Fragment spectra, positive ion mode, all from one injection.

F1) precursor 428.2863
326.035 33
244.165 30
187.108 260 C8H15N2O3+
155.082 37
129.102 256 C6H13N2O+
127.087 73 C6H11N2O+
86.097 92 C5H12N+
84.081 306 C5H10N+
70.065 999 C4H8N+
56.050 32
Annotation?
Ion C20H38N5O5+, likely [M+H]+ of C20H37N5O5; structure open. Likely class: Polypeptides. Estimated probability 0.99. RT 624 s. Energy setting: 50.

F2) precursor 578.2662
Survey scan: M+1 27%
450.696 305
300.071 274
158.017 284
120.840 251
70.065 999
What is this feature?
No annotation. RT 624 s. Energy setting: 50.

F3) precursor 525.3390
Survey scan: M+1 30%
341.219 338 C16H29N4O4+
244.166 298 C11H22N3O3+
226.156 42 C11H20N3O2+
157.134 55 C8H17N2O+
147.113 97 C6H15N2O2+
130.086 70 C6H12NO2+
129.102 85 C6H13N2O+
98.060 54 C5H8NO+
86.096 151 C5H12N+
84.081 177 C5H10N+
70.065 999 C4H8N+
Identity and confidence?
Ion C25H45N6O6+, likely [M+H]+ of C25H44N6O6; structure open. Estimated probability 1.00. RT 625 s. Energy setting: 50.
Ranked candidates for C25H44N6O6 [M+H]+: CCC(C)C(NC(=O)C(C)N)C(=O)N1CCCC1C(=O)N1CCCC1C(=O)NC(CCCCN)C(=O)O (in silico): 15% | CC(C)CC(NC(=O)C(C)N)C(=O)N1CCCC1C(=O)N1CCCC1C(=O)NC(CCCCN)C(=O)O (in silico): 9% | other: 76%

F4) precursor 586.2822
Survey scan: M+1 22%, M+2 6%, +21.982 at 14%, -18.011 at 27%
458.225 143
361.172 77 C14H25N4O7+
339.166 36
268.130 34
242.114 74 C10H16N3O4+
171.076 157 C7H11N2O3+
143.082 96 C6H11N2O2+
127.087 56 C6H11N2O+
86.060 163 C4H8NO+
70.065 999 C4H8N+
Which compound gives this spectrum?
Ion C24H40N7O10+, likely [M+H]+ of C24H39N7O10; structure open. Estimated probability 0.97. RT 626 s. Energy setting: 50.

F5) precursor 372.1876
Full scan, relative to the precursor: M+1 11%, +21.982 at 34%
244.130 58 C10H18N3O4+
176.122 39
175.119 82 C6H15N4O2+
170.137 64
169.134 39
147.077 77 C5H11N2O3+
130.049 46 C5H8NO3+
127.087 34
116.070 32
84.044 36
72.081 88 C4H10N+
71.068 164
70.065 999 C4H8N+
60.056 37
Annotation?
Ion C15H26N5O6+, likely [M+H]+ of C15H25N5O6; structure open. Estimated probability 0.98. RT 632 s. Energy setting: 50.
Ranked candidates for C15H25N5O6 [M+H]+: CC(N)C(=O)NCC(=O)N1CCCC1C(=O)NC(CCC(N)=O)C(=O)O (in silico): 20% | other: 80%

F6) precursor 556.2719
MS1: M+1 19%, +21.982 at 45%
493.016 48
428.883 48
398.206 123
301.150 142 C12H21N4O5+
244.129 357 C10H18N3O4+
155.082 163 C7H11N2O2+
147.077 98 C5H11N2O3+
130.050 68 C5H8NO3+
127.087 195 C6H11N2O+
86.061 55 C4H8NO+
70.065 999 C4H8N+
63.976 44
Annotation?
Ion C23H38N7O9+, likely [M+H]+ of C23H37N7O9; structure open. Estimated probability 0.99. RT 632 s. Energy setting: 50.
Ranked candidates for C23H37N7O9 [M+H]+: CC(O)C(NC(=O)CN)C(=O)N1CCCC1C(=O)NCC(=O)N1CCCC1C(=O)NC(CCC(N)=O)C(=O)O: 11% | other: 89%

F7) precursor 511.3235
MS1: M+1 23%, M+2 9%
469.017 39
244.166 267 C11H22N3O3+
226.156 89
155.082 206 C7H11N2O2+
147.113 111 C6H15N2O2+
130.087 44 C6H12NO2+
129.103 93 C6H13N2O+
127.087 454 C6H11N2O+
86.096 65 C5H12N+
84.081 125 C5H10N+
70.065 999 C4H8N+
70.005 39
What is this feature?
Ion C24H43N6O6+, likely [M+H]+ of C24H42N6O6; structure open. Likely class: Polypeptides. Estimated probability 0.99. RT 634 s. Energy setting: 50.
Ranked candidates for C24H42N6O6 [M+H]+: CC(C)CC(NC(=O)C1CCCN1C(=O)CN)C(=O)N1CCCC1C(=O)NC(CCCCN)C(=O)O (in silico): 13% | CCC(C)C(NC(=O)C1CCCN1C(=O)CN)C(=O)N1CCCC1C(=O)NC(CCCCN)C(=O)O (in silico): 5% | other: 82%

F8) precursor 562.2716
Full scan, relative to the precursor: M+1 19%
249.072 516 C8H13N2O7+
203.068 89
197.129 223 C10H17N2O2+
173.129 194 C8H17N2O2+
142.123 92 C8H16NO+
134.045 109 C4H8NO4+
88.040 115 C3H6NO2+
86.096 999 C5H12N+
74.060 120 C3H8NO+
74.024 81 C2H4NO2+
72.081 878 C4H10N+
70.065 316 C4H8N+
70.029 141 C3H4NO+
63.955 91
What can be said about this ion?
Composition C23H40N5O11+; not identified further. Estimated probability 0.98. RT 635 s. Energy setting: 50.

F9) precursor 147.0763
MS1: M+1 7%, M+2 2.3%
130.086 74
101.071 84 C4H9N2O+ loss of CH2O2
94.046 45
90.055 699 C3H8NO2+ loss of C2H3NO
84.081 788
44.049 999 C2H6N+
What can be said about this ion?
Composition C5H11N2O3+; not identified further. Estimated probability 1.00. RT 635 s. Energy setting: 50.

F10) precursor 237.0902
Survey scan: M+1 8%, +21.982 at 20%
213.149 84
173.092 999 C7H13N2O3+ loss of CH4OS
166.054 167 C5H12NO3S+ loss of C3H5NO
145.061 158 C5H9N2O3+ loss of C3H8OS
130.050 395 C5H8NO3+
127.087 226 C6H11N2O+
110.072 175
99.055 869 C4H7N2O+
84.044 462 C4H6NO+
74.060 546 C3H8NO+
74.024 258 C2H4NO2+
71.060 199 C3H7N2+
70.065 100 C4H8N+
69.052 82
56.049 569 C3H6N+
What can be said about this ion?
Ion C8H17N2O4S+, likely [M+H]+ of C8H16N2O4S; structure open. Estimated probability 0.93. RT 635 s. Energy setting: 50.
Ranked candidates for C8H16N2O4S [M+H]+: 2-(2-aminopropanoylamino)-4-methylsulfinylbutanoic acid, CC(N)C(=O)NC(CCS(C)=O)C(=O)O: 17% | CC(NC(=O)C(N)CCS(C)=O)C(=O)O (in silico): 5% | other: 78%

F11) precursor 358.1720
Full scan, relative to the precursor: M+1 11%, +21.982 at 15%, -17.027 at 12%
245.169 87
205.849 46
155.081 134 C7H11N2O2+
149.037 51
147.113 55 C6H15N2O2+
127.086 286 C6H11N2O+
101.071 100 C4H9N2O+
86.097 129 C5H12N+
84.081 150 C5H10N+
84.044 256 C4H6NO+
71.069 86
71.001 42
70.065 999 C4H8N+
52.077 47
Which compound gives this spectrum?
Ion C14H24N5O6+, likely [M+H]+ of C14H23N5O6; structure open. Estimated probability 0.97. RT 637 s. Energy setting: 50.

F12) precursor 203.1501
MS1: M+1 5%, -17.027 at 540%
203.150 199 C8H19N4O2+ (precursor)
158.129 168 C7H16N3O+ loss of CH3NO
132.103 41
116.071 248 C5H10NO2+ loss of C3H9N3
88.087 311 C3H10N3+
86.096 121 C5H12N+
72.081 94 C4H10N+
71.060 285 C3H7N2+
70.065 999 C4H8N+
46.065 396 C2H8N+
What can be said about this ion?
Ion C8H19N4O2+, likely [M+H]+ of C8H18N4O2; structure open. Estimated probability 0.99. RT 644 s. Energy setting: 50.

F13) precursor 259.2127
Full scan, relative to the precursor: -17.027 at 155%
197.165 35
129.102 124 C6H13N2O+
86.096 56 C5H12N+
84.081 999 C5H10N+
Identity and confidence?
Ion C12H27N4O2+, likely [M+H]+ of C12H26N4O2; structure open. Estimated probability 0.96. RT 646 s. Energy setting: 50.
Ranked candidates for C12H26N4O2 [M+H]+: CC(C)CC(NC(=O)C(N)CCCCN)C(N)=O (in silico): 12% | other: 88%

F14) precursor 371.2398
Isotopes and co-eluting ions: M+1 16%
371.240 185 C16H31N6O4+ (precursor)
354.213 35
257.160 39
197.129 47 C10H17N2O2+
175.119 261 C6H15N4O2+
169.134 150 C9H17N2O+
158.092 59 C6H12N3O2+
142.097 30
130.098 43 C5H12N3O+
116.071 65 C5H10NO2+
72.081 137 C4H10N+
70.065 999 C4H8N+
60.056 80
What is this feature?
Composition C16H31N6O4+; not identified further. Estimated probability 1.00. RT 648 s. Energy setting: 50.

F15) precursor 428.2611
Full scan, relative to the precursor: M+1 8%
428.261 260 C18H34N7O5+ (precursor)
411.237 40
312.165 123
255.146 93
215.114 33
212.139 42 C10H18N3O2+
175.119 52 C6H15N4O2+
158.093 51 C6H12N3O2+
140.082 41 C6H10N3O+
127.086 110 C6H11N2O+
116.071 49 C5H10NO2+
115.087 43 C5H11N2O+
112.087 48 C5H10N3+
100.050 32
72.081 222 C4H10N+
70.065 999 C4H8N+
Which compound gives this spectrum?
Ion C18H34N7O5+, likely [M+H]+ of C18H33N7O5; structure open. Likely class: Polypeptides. Estimated probability 0.98. RT 650 s. Energy setting: 50.
Ranked candidates for C18H33N7O5 [M+H]+: CC(C)C(N)C(=O)NCC(=O)N1CCCC1C(=O)NC(CCCNC(=N)N)C(=O)O (in silico): 11% | other: 89%

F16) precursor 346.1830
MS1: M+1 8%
346.183 160 C12H24N7O5+ (precursor)
303.178 108 C11H23N6O4+ loss of HNCO
286.150 61 C11H20N5O4+ loss of CH4N2O
229.130 51
175.119 250 C6H15N4O2+
158.092 292 C6H12N3O2+
130.098 53 C5H12N3O+
128.071 72 C6H10NO2+
116.070 236 C5H10NO2+
115.086 139 C5H11N2O+
114.066 51 C4H8N3O+
112.087 136 C5H10N3+
101.071 92 C4H9N2O+
101.035 142 C3H5N2O2+
86.096 125 C5H12N+
72.081 110 C4H10N+
70.065 999 C4H8N+
60.055 142
Best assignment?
Ion C12H24N7O5+, likely [M+H]+ of C12H23N7O5; structure open. Likely class: Polypeptides. Estimated probability 0.99. RT 653 s. Energy setting: 50.
Ranked candidates for C12H23N7O5 [M+H]+: CC(NC(=O)CNC(N)=O)C(=O)NC(CCCNC(=N)N)C(=O)O (in silico): 12% | other: 88%

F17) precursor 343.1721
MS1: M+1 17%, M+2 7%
343.172 402 C13H23N6O5+ (precursor)
326.147 81
286.151 88 C11H20N5O4+ loss of C2H3NO
284.123 156 C12H18N3O5+ loss of CH5N3
272.135 98 C10H18N5O4+ loss of C3H5NO
209.093 127 C10H13N2O3+
195.076 514 C9H11N2O3+
181.097 123 C9H13N2O2+
153.066 752 C7H9N2O2+
129.102 486 C6H13N2O+
127.087 210 C6H11N2O+
125.071 497 C6H9N2O+
116.071 106 C5H10NO2+
112.087 102 C5H10N3+
84.081 453 C5H10N+
84.044 237 C4H6NO+
72.081 87 C4H10N+
70.065 999 C4H8N+
What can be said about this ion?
Composition C13H23N6O5+; not identified further. Estimated probability 0.93. RT 654 s. Energy setting: 50.

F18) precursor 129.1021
84.081 155 C5H10N+ loss of CH3NO
84.044 999 C4H6NO+ loss of C2H7N
56.049 73 C3H6N+ loss of C3H7NO
41.039 34
What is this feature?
Composition C6H13N2O+; not identified further. Possibly formed in the source. Estimated probability 1.00. RT 656 s. Energy setting: 50.

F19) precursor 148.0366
130.050 122
102.055 199
84.044 999 C4H6NO+ loss of C2HNaO
56.049 76 C3H6N+ loss of C3HNaO2
Best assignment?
Composition C6H7NNaO2+; not identified further. This ion alone may not settle the call. Estimated probability 0.91. RT 656 s. Energy setting: 50.

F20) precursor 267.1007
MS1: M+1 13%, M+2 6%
203.103 225 C8H15N2O4+ loss of CH4OS
185.092 260 C8H13N2O3+ loss of CH6O2S
167.082 44 C8H11N2O2+
166.053 676 C5H12NO3S+
159.077 407 C6H11N2O3+
157.096 41 C7H13N2O2+
149.027 149 C5H9O3S+
142.050 59 C6H8NO3+
139.086 55 C7H11N2O+
130.049 299 C5H8NO3+
102.055 141 C4H8NO2+
84.044 609 C4H6NO+
75.026 201
74.060 999 C3H8NO+
74.024 781 C2H4NO2+
69.033 97 C4H5O+
57.034 63 C3H5O+
56.049 896 C3H6N+
Annotation?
Ion C9H19N2O5S+, likely [M+H]+ of C9H18N2O5S; structure open. Estimated probability 1.00. RT 656 s. Energy setting: 50.
Ranked candidates for C9H18N2O5S [M+H]+: CC(O)C(N)C(=O)NC(CCS(C)=O)C(=O)O: 31% | other: 69%

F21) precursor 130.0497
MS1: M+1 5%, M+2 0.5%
130.050 154 C5H8NO3+ (precursor)
84.044 999 C4H6NO+ loss of CH2O2
56.049 52 C3H6N+ loss of C2H2O3
Best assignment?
Composition C5H8NO3+; not identified further. Estimated probability 1.00. RT 657 s. Energy setting: 50.
Ranked candidates for C5H7NO3 [M+H]+: Pyroglutamic acid, O=C1CCC(C(=O)O)N1: 34% | 5-hydroxy-2,3-dihydro-1H-pyrrole-2-carboxylic acid, O=C(O)C1CC=C(O)N1: 5% | other: 61%

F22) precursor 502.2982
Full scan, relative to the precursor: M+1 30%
502.297 291 C21H40N7O7+ (precursor)
358.432 62
257.160 135 C11H21N4O3+
229.119 89 C11H13N6+
201.124 213 C9H17N2O3+
183.113 96 C9H15N2O2+
175.119 228 C6H15N4O2+
142.097 86 C6H12N3O+
138.091 79 C8H12NO+
116.071 138 C5H10NO2+
102.055 167 C4H8NO2+
86.096 127 C5H12N+
84.045 97 C4H6NO+
72.081 999 C4H10N+
70.065 319 C4H8N+
55.054 91 C4H7+
What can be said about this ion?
Ion C21H40N7O7+, likely [M+H]+ of C21H39N7O7; structure open. Likely class: Polypeptides. Estimated probability 0.97. RT 658 s. Energy setting: 50.
Ranked candidates for C21H39N7O7 [M+H]+: CC(C)C(NC(=O)C(N)CCC(=O)O)C(=O)NC(C(=O)NC(CCCNC(=N)N)C(=O)O)C(C)C (in silico): 10% | CC(C)C(N)C(=O)NC(CCC(=O)O)C(=O)NC(C(=O)NC(CCCNC(=N)N)C(=O)O)C(C)C (in silico): 6% | other: 84%

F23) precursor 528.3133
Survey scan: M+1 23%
528.314 183 C23H42N7O7+ (precursor)
372.224 182 C16H30N5O5+
301.187 244 C13H25N4O4+
283.177 33
244.166 323 C11H22N3O3+
226.155 86 C11H20N3O2+
157.097 125 C7H13N2O2+
155.082 98 C7H11N2O2+
147.113 145 C6H15N2O2+
130.086 117 C6H12NO2+
129.102 621 C6H13N2O+
127.087 220 C6H11N2O+
84.081 308 C5H10N+
72.081 442 C4H10N+
70.065 999 C4H8N+
Annotation?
Ion C23H42N7O7+, likely [M+H]+ of C23H41N7O7; structure open. Likely class: Polypeptides. Estimated probability 0.99. RT 661 s. Energy setting: 50.

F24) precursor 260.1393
243.171 35
147.113 39
129.102 54 C6H13N2O+
86.096 33
84.081 999 C5H10N+
Best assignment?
Ion C14H18N3O2+, likely [M+H]+ of C14H17N3O2; structure open. Estimated probability 0.92. RT 661 s. Energy setting: 50.

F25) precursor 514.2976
514.298 268 C22H40N7O7+ (precursor)
497.697 55
385.255 106 C17H33N6O4+
354.343 52
240.227 52
181.097 75 C9H13N2O2+
175.119 116 C6H15N4O2+
86.096 222 C5H12N+
84.044 105 C4H6NO+
70.065 999 C4H8N+
60.056 59
What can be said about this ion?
Ion C22H40N7O7+, likely [M+H]+ of C22H39N7O7; structure open. Estimated probability 0.99. RT 662 s. Energy setting: 50.

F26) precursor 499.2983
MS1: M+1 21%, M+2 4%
499.300 385 C21H39N8O6+ (precursor)
312.167 223 C13H22N5O4+
255.145 122 C11H19N4O3+
225.087 66 C10H13N2O4+
215.114 77 C8H15N4O3+
171.113 53 C8H15N2O2+
158.092 80 C6H12N3O2+
155.081 54 C7H11N2O2+
143.118 196 C7H15N2O+
129.102 46 C6H13N2O+
127.087 132 C6H11N2O+
116.071 55 C5H10NO2+
115.087 54 C5H11N2O+
112.087 59 C5H10N3+
86.060 56 C4H8NO+
84.081 95 C5H10N+
72.081 422 C4H10N+
70.065 999 C4H8N+
Best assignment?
Ion C21H39N8O6+, likely [M+H]+ of C21H38N8O6; structure open. Estimated probability 0.97. RT 663 s. Energy setting: 50.

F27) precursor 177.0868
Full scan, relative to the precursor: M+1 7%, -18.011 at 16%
138.927 52
104.049 52
100.969 50
74.060 999 C3H8NO+
60.044 295 C2H6NO+
57.034 50 C3H5O+
56.049 260 C3H6N+
44.049 58 C2H6N+
Best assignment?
Ion C6H13N2O4+, likely [M+H]+ of C6H12N2O4; structure open. Likely class: Carboxylic acids and derivatives. Estimated probability 0.98. RT 663 s. Energy setting: 50.
Ranked candidates for C6H12N2O4 [M+H]+: H-Thr-Gly-OH, CC(O)C(N)C(=O)NCC(=O)O: 19% | Glycyl-dl-threonine, CC(O)C(NC(=O)CN)C(=O)O: 12% | H-ser-ala-oh, CC(NC(=O)C(N)CO)C(=O)O: 4% | CNC(CO)C(=O)NCC(=O)O (in silico): 3% | other: 62%

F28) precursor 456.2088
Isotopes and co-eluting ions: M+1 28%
286.140 186 C12H20N3O5+
189.087 429 C7H13N2O4+
171.076 201 C7H11N2O3+
155.082 83 C7H11N2O2+
143.082 131 C6H11N2O2+
127.087 73 C6H11N2O+
105.119 33
86.060 601 C4H8NO+
85.876 40
70.065 999 C4H8N+
Which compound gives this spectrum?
Ion C19H30N5O8+, likely [M+H]+ of C19H29N5O8; structure open. Estimated probability 0.99. RT 664 s. Energy setting: 50.

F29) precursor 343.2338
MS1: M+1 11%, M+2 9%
189.087 38
183.150 32
169.134 62 C9H17N2O+
155.081 76 C7H11N2O2+
147.113 31
129.102 453 C6H13N2O+
127.087 300 C6H11N2O+
116.071 85 C5H10NO2+
110.071 77 C5H8N3+
86.060 68 C4H8NO+
84.081 460 C5H10N+
72.081 76 C4H10N+
70.065 999 C4H8N+
Which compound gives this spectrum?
Ion C16H31N4O4+, likely [M+H]+ of C16H30N4O4; structure open. Estimated probability 0.96. RT 666 s. Energy setting: 50.
Ranked candidates for C16H30N4O4 [M+H]+: Lys-Val-Pro, CC(C)C(NC(=O)C(N)CCCCN)C(=O)N1CCCC1C(=O)O: 38% | Val-Lys-Pro, CC(C)C(N)C(=O)NC(CCCCN)C(=O)N1CCCC1C(=O)O: 3% | other: 59%

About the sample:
Sample origin: Escherichia coli
Mass spectrometer: Thermo Orbitrap Exploris 240
Sample: strain: clinical isolate; dose: 4x MIC; time: 2 h; material: culture supernatant
Data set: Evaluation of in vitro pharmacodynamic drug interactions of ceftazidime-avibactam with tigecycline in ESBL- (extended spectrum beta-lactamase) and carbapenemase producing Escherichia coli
